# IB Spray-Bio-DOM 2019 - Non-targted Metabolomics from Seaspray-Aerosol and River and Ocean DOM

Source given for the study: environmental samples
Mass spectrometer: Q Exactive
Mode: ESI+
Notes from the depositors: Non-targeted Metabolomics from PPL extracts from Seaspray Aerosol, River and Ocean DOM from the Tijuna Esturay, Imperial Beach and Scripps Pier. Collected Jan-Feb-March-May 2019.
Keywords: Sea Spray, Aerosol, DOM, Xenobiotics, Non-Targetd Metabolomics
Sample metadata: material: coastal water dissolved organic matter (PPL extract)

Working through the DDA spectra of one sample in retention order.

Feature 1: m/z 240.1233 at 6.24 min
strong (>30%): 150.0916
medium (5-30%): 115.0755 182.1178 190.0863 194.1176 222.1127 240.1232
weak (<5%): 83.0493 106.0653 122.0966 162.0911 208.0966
C12H18NO4+; most likely C12H17NO4 as [M+H]+. No structure assigned.
Peak formulas, by exact mass: 115.0755 C6H11O2+; 150.0916 C9H12NO+ (loss of C3H6O3); 162.0911 C10H12NO+ (loss of C2H6O3); 182.1178 C10H16NO2+ (loss of C2H2O2); 190.0863 C11H12NO2+ (loss of CH6O2); 194.1176 C11H16NO2+ (loss of CH2O2); 222.1127 C12H16NO3+ (loss of H2O); 240.1232 C12H18NO4+ precursor

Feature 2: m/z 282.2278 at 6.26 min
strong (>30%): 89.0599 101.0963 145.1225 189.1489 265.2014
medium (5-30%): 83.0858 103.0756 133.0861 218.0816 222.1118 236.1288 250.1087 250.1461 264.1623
C13H32NO5+; most likely C13H28O5 as [M+NH4]+. No structure assigned. Class: Organooxygen compounds.
Peak formulas, by exact mass: 83.0858 C6H11+; 89.0599 C4H9O2+; 101.0963 C6H13O+; 103.0756 C5H11O2+; 133.0861 C6H13O3+; 145.1225 C8H17O2+; 189.1489 C10H21O3+ (loss of C3H11NO2); 265.2014 C13H29O5+ (loss of NH3)
Candidates for C13H28O5 [M+NH4]+, with the chance of each: 1-[2-[2-(2-butoxyethoxy)ethoxy]ethoxy]propan-2-ol, CCCCOCCOCCOCCOCC(C)O, p=0.18; 3-[2-[2-(2-butoxyethoxy)ethoxy]ethoxy]propan-1-ol, CCCCOCCOCCOCCOCCCO (in silico), p=0.05; something else, p=0.77

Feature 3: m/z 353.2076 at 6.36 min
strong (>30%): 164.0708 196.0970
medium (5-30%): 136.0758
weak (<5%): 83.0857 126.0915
Ion formula probably C18H29N2O5+.
Peak formulas, by exact mass: 136.0758 C8H10NO+; 164.0708 C9H10NO2+; 196.0970 C10H14NO3+

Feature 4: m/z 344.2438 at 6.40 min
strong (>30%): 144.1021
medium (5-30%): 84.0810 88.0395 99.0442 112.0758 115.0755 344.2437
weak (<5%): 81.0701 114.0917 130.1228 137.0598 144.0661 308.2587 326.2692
The ion is C18H34NO5+.
Peak formulas, by exact mass: 84.0810 C5H10N+; 88.0395 C3H6NO2+; 99.0442 C5H7O2+; 112.0758 C6H10NO+; 115.0755 C6H11O2+; 144.1021 C7H14NO2+; 344.2437 C18H34NO5+ precursor

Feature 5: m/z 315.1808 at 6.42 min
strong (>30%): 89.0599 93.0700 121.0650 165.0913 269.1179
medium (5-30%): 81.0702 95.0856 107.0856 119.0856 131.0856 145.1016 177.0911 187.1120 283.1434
The ion is C16H27O6+. Another ion of the same compound would help confirm this.
Peak formulas, by exact mass: 81.0702 C6H9+; 89.0599 C4H9O2+; 93.0700 C7H9+; 95.0856 C7H11+; 107.0856 C8H11+; 119.0856 C9H11+; 121.0650 C8H9O+; 131.0856 C10H11+; 145.1016 C11H13+; 165.0913 C10H13O2+; 187.1120 C13H15O+

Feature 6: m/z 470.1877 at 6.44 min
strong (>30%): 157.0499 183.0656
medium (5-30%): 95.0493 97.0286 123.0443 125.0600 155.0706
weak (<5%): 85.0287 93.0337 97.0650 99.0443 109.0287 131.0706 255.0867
C18H32NO13+; most likely C18H28O13 as [M+NH4]+. No structure assigned.
Peak formulas, by exact mass: 85.0287 C4H5O2+; 93.0337 C6H5O+; 95.0493 C6H7O+; 97.0286 C5H5O2+; 97.0650 C6H9O+; 99.0443 C5H7O2+; 123.0443 C7H7O2+; 125.0600 C7H9O2+; 155.0706 C8H11O3+; 157.0499 C7H9O4+; 183.0656 C9H11O4+

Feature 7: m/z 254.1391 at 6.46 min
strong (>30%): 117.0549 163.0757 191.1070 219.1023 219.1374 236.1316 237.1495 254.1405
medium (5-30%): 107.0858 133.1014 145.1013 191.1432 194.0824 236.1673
The ion is C13H20NO4+.
Peak formulas, by exact mass: 107.0858 C8H11+; 117.0549 C5H9O3+; 133.1014 C10H13+; 145.1013 C11H13+; 163.0757 C10H11O2+ (loss of C3H9NO2); 191.1070 C12H15O2+ (loss of CH5NO2); 194.0824 C10H12NO3+ (loss of C3H8O); 219.1023 C13H15O3+ (loss of H2O + NH3); 254.1405 C13H20NO4+ precursor

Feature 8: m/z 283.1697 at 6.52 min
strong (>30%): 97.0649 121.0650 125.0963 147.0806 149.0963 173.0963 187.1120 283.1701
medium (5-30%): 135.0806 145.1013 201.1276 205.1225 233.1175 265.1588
The ion is C19H23O2+.
Peak formulas, by exact mass: 97.0649 C6H9O+; 121.0650 C8H9O+; 125.0963 C8H13O+; 135.0806 C9H11O+; 145.1013 C11H13+; 147.0806 C10H11O+; 149.0963 C10H13O+; 173.0963 C12H13O+; 187.1120 C13H15O+ (loss of C6H8O); 201.1276 C14H17O+ (loss of C5H6O); 205.1225 C13H17O2+ (loss of C6H6); 265.1588 C19H21O+ (loss of H2O); 283.1701 C19H23O2+ precursor

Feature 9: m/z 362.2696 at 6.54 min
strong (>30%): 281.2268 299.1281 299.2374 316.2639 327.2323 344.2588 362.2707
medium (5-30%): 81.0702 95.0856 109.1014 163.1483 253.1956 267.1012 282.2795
The ion is C22H36NO3+.
Peak formulas, by exact mass: 81.0702 C6H9+; 95.0856 C7H11+; 109.1014 C8H13+; 163.1483 C12H19+; 253.1956 C19H25+; 281.2268 C21H29+ (loss of CH7NO3); 299.2374 C21H31O+ (loss of CH5NO2); 316.2639 C21H34NO+ (loss of CH2O2); 327.2323 C22H31O2+ (loss of H2O + NH3); 344.2588 C22H34NO2+ (loss of H2O); 362.2707 C22H36NO3+ precursor

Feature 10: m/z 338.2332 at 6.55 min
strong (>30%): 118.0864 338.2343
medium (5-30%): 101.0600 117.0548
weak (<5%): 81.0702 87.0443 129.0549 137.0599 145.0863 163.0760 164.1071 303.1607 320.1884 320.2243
C19H32NO4+; most likely C19H31NO4 as [M+H]+. No structure assigned.
Peak formulas, by exact mass: 87.0443 C4H7O2+; 101.0600 C5H9O2+; 117.0548 C5H9O3+; 118.0864 C5H12NO2+; 164.1071 C10H14NO+; 338.2343 C19H32NO4+ precursor
Candidates for C19H31NO4 [M+H]+, with the chance of each: C=C1CCCC2(C)CC3OC(=O)C(CNC(C)(CO)CO)C3CC12, p=0.14; something else, p=0.86

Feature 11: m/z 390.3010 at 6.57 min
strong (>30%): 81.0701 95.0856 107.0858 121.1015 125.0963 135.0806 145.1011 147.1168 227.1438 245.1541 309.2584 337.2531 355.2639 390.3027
Level 4: C24H39NO3 | [M+H]+.
Peak formulas, by exact mass: 81.0701 C6H9+; 95.0856 C7H11+; 107.0858 C8H11+; 121.1015 C9H13+; 125.0963 C8H13O+; 135.0806 C9H11O+; 145.1011 C11H13+; 147.1168 C11H15+; 245.1541 C16H21O2+; 309.2584 C23H33+ (loss of CH7NO3); 337.2531 C24H33O+ (loss of 2 H2O + NH3); 355.2639 C24H35O2+ (loss of H2O + NH3); 390.3027 C24H40NO3+ precursor

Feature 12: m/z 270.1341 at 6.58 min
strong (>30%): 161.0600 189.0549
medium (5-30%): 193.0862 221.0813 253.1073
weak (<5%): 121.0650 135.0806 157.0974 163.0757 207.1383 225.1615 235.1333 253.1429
The ion is C13H20NO5+.
Peak formulas, by exact mass: 161.0600 C10H9O2+; 189.0549 C11H9O3+ (loss of C2H11NO2); 193.0862 C11H13O3+ (loss of C2H7NO2); 221.0813 C12H13O4+ (loss of CH7NO); 253.1073 C13H17O5+ (loss of NH3)

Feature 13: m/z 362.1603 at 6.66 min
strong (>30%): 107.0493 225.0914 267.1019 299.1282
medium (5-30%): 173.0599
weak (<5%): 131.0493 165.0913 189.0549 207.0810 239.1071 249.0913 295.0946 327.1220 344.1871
The ion is C19H24NO6+.
Peak formulas, by exact mass: 107.0493 C7H7O+; 173.0599 C11H9O2+; 189.0549 C11H9O3+; 225.0914 C15H13O2+; 249.0913 C17H13O2+; 267.1019 C17H15O3+ (loss of C2H9NO3); 299.1282 C18H19O4+ (loss of CH5NO2)

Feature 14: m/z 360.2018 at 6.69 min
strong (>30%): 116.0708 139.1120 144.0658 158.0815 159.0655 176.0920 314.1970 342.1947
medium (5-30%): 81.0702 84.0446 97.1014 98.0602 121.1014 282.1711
C17H30NO7+; most likely C17H29NO7 as [M+H]+. No structure assigned. Class: Carboxylic acids and derivatives.
Peak formulas, by exact mass: 81.0702 C6H9+; 84.0446 C4H6NO+; 97.1014 C7H13+; 98.0602 C5H8NO+; 116.0708 C5H10NO2+; 121.1014 C9H13+; 139.1120 C9H15O+; 144.0658 C6H10NO3+; 158.0815 C7H12NO3+; 159.0655 C7H11O4+; 176.0920 C7H14NO4+; 282.1711 C15H24NO4+ (loss of C2H6O3); 314.1970 C16H28NO5+ (loss of CH2O2)

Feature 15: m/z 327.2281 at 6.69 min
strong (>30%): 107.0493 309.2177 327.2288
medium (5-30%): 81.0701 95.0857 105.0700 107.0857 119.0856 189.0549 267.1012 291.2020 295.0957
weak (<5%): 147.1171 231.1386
Ion formula probably C17H31N2O4+.
Peak formulas, by exact mass: 81.0701 C6H9+; 95.0857 C7H11+; 105.0700 C8H9+; 107.0493 C7H7O+; 107.0857 C8H11+; 119.0856 C9H11+; 147.1171 C11H15+; 231.1386 C15H19O2+ (loss of C2H12N2O2); 309.2177 C17H29N2O3+ (loss of H2O); 327.2288 C17H31N2O4+ precursor

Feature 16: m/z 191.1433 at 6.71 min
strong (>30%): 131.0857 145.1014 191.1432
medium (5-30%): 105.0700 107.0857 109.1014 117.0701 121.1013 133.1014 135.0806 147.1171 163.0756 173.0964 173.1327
The ion is C13H19O+.
Peak formulas, by exact mass: 105.0700 C8H9+ (loss of C5H10O); 107.0857 C8H11+ (loss of C5H8O); 109.1014 C8H13+ (loss of C5H6O); 117.0701 C9H9+ (loss of C4H10O); 121.1013 C9H13+ (loss of C4H6O); 131.0857 C10H11+ (loss of C3H8O); 133.1014 C10H13+ (loss of C3H6O); 135.0806 C9H11O+ (loss of C4H8); 145.1014 C11H13+ (loss of C2H6O); 147.1171 C11H15+ (loss of C2H4O); 173.1327 C13H17+ (loss of H2O); 191.1432 C13H19O+ precursor

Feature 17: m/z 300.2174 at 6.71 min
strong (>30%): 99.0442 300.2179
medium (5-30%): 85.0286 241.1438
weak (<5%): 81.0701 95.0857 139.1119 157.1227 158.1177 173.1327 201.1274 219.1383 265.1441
The ion is C16H30NO4+.
Peak formulas, by exact mass: 85.0286 C4H5O2+; 99.0442 C5H7O2+; 241.1438 C13H21O4+ (loss of C3H9N); 300.2179 C16H30NO4+ precursor
Candidates for C16H30NO4 [M]+, with the chance of each: [4-carboxy-3-[(E)-oct-2-enoyl]oxybutyl]-trimethylazanium, CCCCCC=CC(=O)OC(CC[N+](C)(C)C)CC(=O)O, p=0.24; something else, p=0.76

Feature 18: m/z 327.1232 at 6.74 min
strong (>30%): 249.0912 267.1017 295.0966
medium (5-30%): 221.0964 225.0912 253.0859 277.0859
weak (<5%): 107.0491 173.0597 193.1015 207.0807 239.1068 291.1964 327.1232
The ion is C19H19O5+.
Peak formulas, by exact mass: 221.0964 C16H13O+; 225.0912 C15H13O2+; 249.0912 C17H13O2+ (loss of C2H6O3); 253.0859 C16H13O3+ (loss of C3H6O2); 267.1017 C17H15O3+ (loss of C2H4O2); 277.0859 C18H13O3+ (loss of CH6O2); 295.0966 C18H15O4+ (loss of CH4O); 327.1232 C19H19O5+ precursor

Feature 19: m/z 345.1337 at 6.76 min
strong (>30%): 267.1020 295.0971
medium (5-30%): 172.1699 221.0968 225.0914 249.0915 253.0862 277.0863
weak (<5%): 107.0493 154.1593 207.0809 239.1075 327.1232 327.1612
C19H21O6+; most likely C19H20O6 as [M+H]+. No structure assigned.
Peak formulas, by exact mass: 221.0968 C16H13O+; 225.0914 C15H13O2+; 249.0915 C17H13O2+ (loss of C2H8O4); 253.0862 C16H13O3+ (loss of C3H8O3); 267.1020 C17H15O3+ (loss of C2H6O3); 277.0863 C18H13O3+ (loss of CH8O3); 295.0971 C18H15O4+ (loss of CH6O2)

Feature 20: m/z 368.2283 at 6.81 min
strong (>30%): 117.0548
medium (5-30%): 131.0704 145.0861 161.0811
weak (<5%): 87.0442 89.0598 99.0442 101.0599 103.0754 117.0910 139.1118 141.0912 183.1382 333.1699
C16H34NO8+; most likely C16H30O8 as [M+NH4]+. No structure assigned.
Peak formulas, by exact mass: 117.0548 C5H9O3+; 131.0704 C6H11O3+; 145.0861 C7H13O3+; 161.0811 C7H13O4+
Candidates for C16H30O8 [M+NH4]+, with the chance of each: CCOC(=O)CCOCCOCCOCCOCCC(=O)OCC, p=0.16; C=CCOCCOCCOCCOCCOCCOCC(=O)OC, p=0.10; C=CCOCCOCCOCCOCCOCCOCCC(=O)O, p=0.06; C=COCCOCCOCCOCCOCCOCCC(=O)OC, p=0.04; something else, p=0.64
